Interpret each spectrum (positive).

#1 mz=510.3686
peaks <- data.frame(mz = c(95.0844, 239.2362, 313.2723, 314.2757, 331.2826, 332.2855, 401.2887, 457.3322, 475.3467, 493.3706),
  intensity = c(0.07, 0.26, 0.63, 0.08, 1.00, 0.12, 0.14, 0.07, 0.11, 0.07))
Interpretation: Unassigned. Elutes at 446 s.

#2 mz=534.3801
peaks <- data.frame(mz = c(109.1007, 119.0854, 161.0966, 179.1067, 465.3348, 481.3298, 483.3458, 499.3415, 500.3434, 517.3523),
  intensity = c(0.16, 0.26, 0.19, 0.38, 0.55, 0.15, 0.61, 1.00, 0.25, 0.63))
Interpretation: Likely formula C31H48O6 ([M+NH4]+, ion C31H52NO6+). Elutes at 404 s.
Peaks:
- 109.1007 = C8H13+
- 119.0854 = C9H11+
- 161.0966 = C11H13O+
- 179.1067 = C11H15O2+
- 481.3298 = C31H45O4+ loss of 2 H2O + NH3
- 499.3415 = C31H47O5+ loss of H2O + NH3
- 517.3523 = C31H49O6+ loss of NH3

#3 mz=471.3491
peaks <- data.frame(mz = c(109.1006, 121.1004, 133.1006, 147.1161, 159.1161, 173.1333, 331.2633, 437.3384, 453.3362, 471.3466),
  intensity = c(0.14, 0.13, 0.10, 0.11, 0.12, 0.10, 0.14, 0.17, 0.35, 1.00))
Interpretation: The ion is C30H47O4+. Elutes at 381 s.
Peaks:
- 109.1006 = C8H13+
- 173.1333 = C13H17+
- 331.2633 = C22H35O2+
- 453.3362 = C30H45O3+ loss of H2O
- 471.3466 = C30H47O4+ (precursor)

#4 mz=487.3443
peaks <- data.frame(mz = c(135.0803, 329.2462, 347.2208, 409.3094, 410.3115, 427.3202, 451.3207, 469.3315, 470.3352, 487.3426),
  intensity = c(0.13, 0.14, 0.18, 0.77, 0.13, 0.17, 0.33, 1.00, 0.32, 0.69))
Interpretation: The ion is C30H47O5+. Elutes at 452 s.
Peaks:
- 135.0803 = C9H11O+
- 347.2208 = C21H31O4+
- 409.3094 = C28H41O2+ loss of C2H6O3
- 427.3202 = C28H43O3+ loss of C2H4O2
- 451.3207 = C30H43O3+ loss of 2 H2O
- 469.3315 = C30H45O4+ loss of H2O
- 487.3426 = C30H47O5+ (precursor)

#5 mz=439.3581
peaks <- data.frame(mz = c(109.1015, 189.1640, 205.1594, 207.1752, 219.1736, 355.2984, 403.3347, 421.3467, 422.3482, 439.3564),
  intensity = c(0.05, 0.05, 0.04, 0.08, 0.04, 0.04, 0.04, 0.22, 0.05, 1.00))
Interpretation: The ion is C30H47O2+. Elutes at 451 s.
Peaks:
- 109.1015 = C8H13+
- 189.1640 = C14H21+
- 205.1594 = C14H21O+
- 207.1752 = C14H23O+
- 421.3467 = C30H45O+ loss of H2O
- 439.3564 = C30H47O2+ (precursor)

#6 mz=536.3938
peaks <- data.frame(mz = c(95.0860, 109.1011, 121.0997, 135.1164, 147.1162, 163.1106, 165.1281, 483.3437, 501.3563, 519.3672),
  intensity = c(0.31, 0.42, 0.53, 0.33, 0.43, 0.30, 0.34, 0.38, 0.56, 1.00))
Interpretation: Ion C29H55NNaO6+; neutral C29H55NO6, RDBE 3; structure open. Elutes at 453 s.
Peaks:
- 95.0860 = C7H11+
- 109.1011 = C8H13+
- 163.1106 = C9H16NaO+
- 165.1281 = C11H17O+
- 519.3672 = C29H52NaO6+ loss of NH3

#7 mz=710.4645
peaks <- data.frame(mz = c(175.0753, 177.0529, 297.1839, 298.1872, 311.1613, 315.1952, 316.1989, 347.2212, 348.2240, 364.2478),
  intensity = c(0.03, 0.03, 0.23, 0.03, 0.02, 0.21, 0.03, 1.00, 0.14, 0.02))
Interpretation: No annotation. Elutes at 399 s.

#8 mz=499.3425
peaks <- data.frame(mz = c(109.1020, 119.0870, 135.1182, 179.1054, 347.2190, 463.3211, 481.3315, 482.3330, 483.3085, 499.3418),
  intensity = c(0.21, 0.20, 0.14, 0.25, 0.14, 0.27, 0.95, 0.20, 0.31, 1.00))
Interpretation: The ion is C31H47O5+. Possibly formed in the source. Elutes at 389 s.
Peaks:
- 109.1020 = C8H13+
- 119.0870 = C9H11+
- 463.3211 = C31H43O3+ loss of 2 H2O
- 481.3315 = C31H45O4+ loss of H2O
- 499.3418 = C31H47O5+ (precursor)

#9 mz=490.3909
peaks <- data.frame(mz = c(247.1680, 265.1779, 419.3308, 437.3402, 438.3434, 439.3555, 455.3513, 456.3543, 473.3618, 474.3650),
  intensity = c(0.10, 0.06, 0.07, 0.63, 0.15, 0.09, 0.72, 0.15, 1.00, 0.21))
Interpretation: Likely formula C30H48O4 ([M+NH4]+, ion C30H52NO4+). Elutes at 398 s.
Peaks:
- 419.3308 = C30H43O+ loss of H9NO3
- 437.3402 = C30H45O2+ loss of 2 H2O + NH3
- 455.3513 = C30H47O3+ loss of H2O + NH3
- 473.3618 = C30H49O4+ loss of NH3

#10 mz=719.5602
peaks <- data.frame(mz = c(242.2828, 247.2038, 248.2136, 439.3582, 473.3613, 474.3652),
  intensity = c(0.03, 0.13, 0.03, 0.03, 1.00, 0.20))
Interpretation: No annotation. Elutes at 435 s.

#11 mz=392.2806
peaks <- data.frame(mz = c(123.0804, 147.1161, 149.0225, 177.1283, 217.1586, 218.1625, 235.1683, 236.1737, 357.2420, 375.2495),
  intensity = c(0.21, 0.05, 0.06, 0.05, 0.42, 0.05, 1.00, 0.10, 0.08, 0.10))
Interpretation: Unassigned. Elutes at 451 s.

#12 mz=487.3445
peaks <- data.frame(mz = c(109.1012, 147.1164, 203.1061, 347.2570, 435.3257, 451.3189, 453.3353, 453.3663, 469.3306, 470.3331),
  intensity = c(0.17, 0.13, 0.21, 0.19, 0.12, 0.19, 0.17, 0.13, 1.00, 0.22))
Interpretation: The ion is C30H47O5+. Elutes at 415 s.
Peaks:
- 109.1012 = C8H13+
- 203.1061 = C13H15O2+
- 469.3306 = C30H45O4+ loss of H2O

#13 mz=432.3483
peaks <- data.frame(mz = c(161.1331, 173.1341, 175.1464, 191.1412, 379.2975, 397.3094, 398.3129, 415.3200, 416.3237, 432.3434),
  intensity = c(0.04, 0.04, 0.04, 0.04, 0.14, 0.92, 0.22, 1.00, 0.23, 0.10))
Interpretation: Likely formula C27H42O3 ([M+NH4]+, ion C27H46NO3+). Likely class: Steroids and steroid derivatives. Elutes at 417 s.
Peaks:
- 397.3094 = C27H41O2+ loss of H2O + NH3
- 415.3200 = C27H43O3+ loss of NH3

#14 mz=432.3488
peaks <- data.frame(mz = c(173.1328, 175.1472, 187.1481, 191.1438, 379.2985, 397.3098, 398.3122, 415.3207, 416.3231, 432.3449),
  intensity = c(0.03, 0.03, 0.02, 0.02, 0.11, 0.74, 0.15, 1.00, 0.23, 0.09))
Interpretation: The ion is C27H46NO3+. Elutes at 427 s.
Peaks:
- 379.2985 = C27H39O+ loss of 2 H2O + NH3
- 397.3098 = C27H41O2+ loss of H2O + NH3
- 415.3207 = C27H43O3+ loss of NH3
- 432.3449 = C27H46NO3+ (precursor)

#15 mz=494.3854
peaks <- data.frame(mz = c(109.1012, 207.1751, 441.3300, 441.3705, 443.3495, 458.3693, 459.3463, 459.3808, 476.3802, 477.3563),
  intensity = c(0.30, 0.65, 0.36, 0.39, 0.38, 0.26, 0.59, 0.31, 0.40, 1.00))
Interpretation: The ion is C29H52NO5+. This ion alone may not settle the call. Elutes at 386 s.
Peaks:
- 109.1012 = C8H13+
- 207.1751 = C14H23O+
- 459.3463 = C29H47O4+ loss of H2O + NH3
- 477.3563 = C29H49O5+ loss of NH3

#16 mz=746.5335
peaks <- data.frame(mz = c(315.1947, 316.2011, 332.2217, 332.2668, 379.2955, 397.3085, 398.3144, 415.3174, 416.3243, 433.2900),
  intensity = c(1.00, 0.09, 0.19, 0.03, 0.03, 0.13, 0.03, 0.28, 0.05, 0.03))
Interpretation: Unknown. Elutes at 456 s.

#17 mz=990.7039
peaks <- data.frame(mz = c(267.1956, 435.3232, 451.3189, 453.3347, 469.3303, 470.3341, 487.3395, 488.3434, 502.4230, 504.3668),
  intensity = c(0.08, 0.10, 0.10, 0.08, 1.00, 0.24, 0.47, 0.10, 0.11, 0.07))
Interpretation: Unknown. Elutes at 415 s.

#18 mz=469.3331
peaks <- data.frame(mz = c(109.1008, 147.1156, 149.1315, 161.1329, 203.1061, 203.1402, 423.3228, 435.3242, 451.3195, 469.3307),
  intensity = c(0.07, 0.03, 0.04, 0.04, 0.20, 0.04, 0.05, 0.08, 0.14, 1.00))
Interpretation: The ion is C30H45O4+. Elutes at 414 s.
Peaks:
- 109.1008 = C8H13+
- 203.1061 = C13H15O2+
- 451.3195 = C30H43O3+ loss of H2O
- 469.3307 = C30H45O4+ (precursor)

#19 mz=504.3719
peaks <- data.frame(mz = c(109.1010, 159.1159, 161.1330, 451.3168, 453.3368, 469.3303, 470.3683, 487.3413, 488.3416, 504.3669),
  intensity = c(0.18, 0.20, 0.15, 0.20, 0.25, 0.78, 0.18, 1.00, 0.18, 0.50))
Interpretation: Likely formula C30H46O5 ([M+NH4]+, ion C30H50NO5+). Elutes at 442 s.
Peaks:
- 109.1010 = C8H13+
- 469.3303 = C30H45O4+ loss of H2O + NH3
- 487.3413 = C30H47O5+ loss of NH3
- 488.3416 = C29H46NO5+ loss of CH4
- 504.3669 = C30H50NO5+ (precursor)

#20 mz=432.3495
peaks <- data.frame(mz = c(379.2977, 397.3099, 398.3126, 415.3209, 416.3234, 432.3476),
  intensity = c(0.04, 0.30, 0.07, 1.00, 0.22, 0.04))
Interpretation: Likely formula C27H42O3 ([M+NH4]+, ion C27H46NO3+). Elutes at 442 s.
Peaks:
- 397.3099 = C27H41O2+ loss of H2O + NH3
- 415.3209 = C27H43O3+ loss of NH3
- 432.3476 = C27H46NO3+ (precursor)

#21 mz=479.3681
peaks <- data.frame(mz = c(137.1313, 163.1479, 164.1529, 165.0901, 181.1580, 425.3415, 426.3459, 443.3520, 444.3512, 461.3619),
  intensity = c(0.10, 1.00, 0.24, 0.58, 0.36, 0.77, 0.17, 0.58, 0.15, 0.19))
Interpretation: No confident match or formula. Elutes at 413 s.

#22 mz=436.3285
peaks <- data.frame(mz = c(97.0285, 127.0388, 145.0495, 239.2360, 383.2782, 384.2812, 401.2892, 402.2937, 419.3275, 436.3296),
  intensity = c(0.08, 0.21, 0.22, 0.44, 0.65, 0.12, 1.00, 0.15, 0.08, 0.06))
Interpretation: Likely formula C22H42O7 ([M+NH4]+, ion C22H46NO7+). Elutes at 464 s.
Peaks:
- 97.0285 = C5H5O2+
- 127.0388 = C6H7O3+
- 145.0495 = C6H9O4+
- 383.2782 = C22H39O5+ loss of 2 H2O + NH3
- 401.2892 = C22H41O6+ loss of H2O + NH3
- 436.3296 = C22H46NO7+ (precursor)
Chance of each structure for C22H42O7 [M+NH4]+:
- CCCCCCCCCCCCCCCC(=O)OCC1OC(O)C(O)C(O)C1O 0.15
- none of these 0.85

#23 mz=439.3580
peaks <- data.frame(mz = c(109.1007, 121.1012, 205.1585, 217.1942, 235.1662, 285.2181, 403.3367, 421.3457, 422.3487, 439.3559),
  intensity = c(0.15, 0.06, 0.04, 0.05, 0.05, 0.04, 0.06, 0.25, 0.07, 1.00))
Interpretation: The ion is C30H47O2+. Elutes at 398 s.
Peaks:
- 109.1007 = C8H13+
- 205.1585 = C14H21O+
- 403.3367 = C30H43+ loss of 2 H2O
- 421.3457 = C30H45O+ loss of H2O
- 439.3559 = C30H47O2+ (precursor)

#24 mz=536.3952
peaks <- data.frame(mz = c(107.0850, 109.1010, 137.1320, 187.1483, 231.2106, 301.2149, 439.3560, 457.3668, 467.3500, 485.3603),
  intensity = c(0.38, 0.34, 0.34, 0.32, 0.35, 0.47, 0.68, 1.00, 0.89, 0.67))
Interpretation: Likely formula C31H50O6 ([M+NH4]+, ion C31H54NO6+). Elutes at 430 s.
Peaks:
- 107.0850 = C8H11+
- 109.1010 = C8H13+
- 137.1320 = C10H17+
- 187.1483 = C14H19+
- 231.2106 = C17H27+
- 439.3560 = C30H47O2+ loss of CH7NO4
- 457.3668 = C30H49O3+ loss of CH5NO3

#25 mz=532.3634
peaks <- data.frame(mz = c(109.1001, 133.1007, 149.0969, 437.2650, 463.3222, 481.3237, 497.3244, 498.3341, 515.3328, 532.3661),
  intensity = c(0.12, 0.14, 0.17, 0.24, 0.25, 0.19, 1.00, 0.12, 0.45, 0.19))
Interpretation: Unassigned. Elutes at 425 s.

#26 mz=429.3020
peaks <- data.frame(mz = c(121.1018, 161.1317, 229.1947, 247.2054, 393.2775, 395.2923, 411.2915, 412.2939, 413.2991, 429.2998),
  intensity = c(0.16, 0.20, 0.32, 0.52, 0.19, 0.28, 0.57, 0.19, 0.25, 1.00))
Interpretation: The ion is C27H41O4+. Elutes at 401 s.
Peaks:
- 229.1947 = C17H25+
- 247.2054 = C17H27O+
- 411.2915 = C27H39O3+ loss of H2O
- 429.2998 = C27H41O4+ (precursor)

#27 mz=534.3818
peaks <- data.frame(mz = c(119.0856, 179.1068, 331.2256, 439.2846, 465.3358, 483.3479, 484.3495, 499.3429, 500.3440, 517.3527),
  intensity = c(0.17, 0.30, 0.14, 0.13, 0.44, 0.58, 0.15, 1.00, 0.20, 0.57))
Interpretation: Likely formula C31H48O6 ([M+NH4]+, ion C31H52NO6+). Elutes at 406 s.
Peaks:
- 119.0856 = C9H11+
- 179.1068 = C11H15O2+
- 439.2846 = C28H39O4+ loss of C3H13NO2
- 499.3429 = C31H47O5+ loss of H2O + NH3
- 517.3527 = C31H49O6+ loss of NH3

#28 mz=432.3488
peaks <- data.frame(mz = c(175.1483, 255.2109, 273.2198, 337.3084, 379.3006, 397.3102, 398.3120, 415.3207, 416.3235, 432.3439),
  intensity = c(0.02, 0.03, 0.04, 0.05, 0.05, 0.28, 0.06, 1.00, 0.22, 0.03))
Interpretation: The ion is C27H46NO3+. Elutes at 457 s.
Peaks:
- 379.3006 = C27H39O+ loss of 2 H2O + NH3
- 397.3102 = C27H41O2+ loss of H2O + NH3
- 415.3207 = C27H43O3+ loss of NH3
- 432.3439 = C27H46NO3+ (precursor)

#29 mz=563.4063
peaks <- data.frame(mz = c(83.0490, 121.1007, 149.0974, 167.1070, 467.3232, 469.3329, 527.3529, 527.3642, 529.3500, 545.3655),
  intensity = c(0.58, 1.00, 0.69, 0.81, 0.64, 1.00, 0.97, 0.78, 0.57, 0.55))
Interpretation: The ion is C32H55N2O6+. This ion alone may not settle the call. Elutes at 394 s.
Peaks:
- 83.0490 = C5H7O+
- 149.0974 = C10H13O+
- 167.1070 = C10H15O2+
- 467.3232 = C26H45NO6+•
- 469.3329 = C30H45O4+ loss of C2H10N2O2
- 527.3642 = C32H49NO5+•

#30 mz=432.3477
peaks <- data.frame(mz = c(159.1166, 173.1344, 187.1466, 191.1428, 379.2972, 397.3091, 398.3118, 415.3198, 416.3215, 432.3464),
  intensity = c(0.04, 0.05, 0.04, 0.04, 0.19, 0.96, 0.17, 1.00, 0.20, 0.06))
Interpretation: Likely formula C27H42O3 ([M+NH4]+, ion C27H46NO3+). Likely class: Steroids and steroid derivatives. Elutes at 402 s.
Peaks:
- 397.3091 = C27H41O2+ loss of H2O + NH3
- 415.3198 = C27H43O3+ loss of NH3
- 432.3464 = C27H46NO3+ (precursor)

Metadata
Source given for the study: eudicotyledons
Acquired on: Maxis II q-TOF
Preparation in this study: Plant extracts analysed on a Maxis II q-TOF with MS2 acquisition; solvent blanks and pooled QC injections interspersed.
Project: Various plant parts
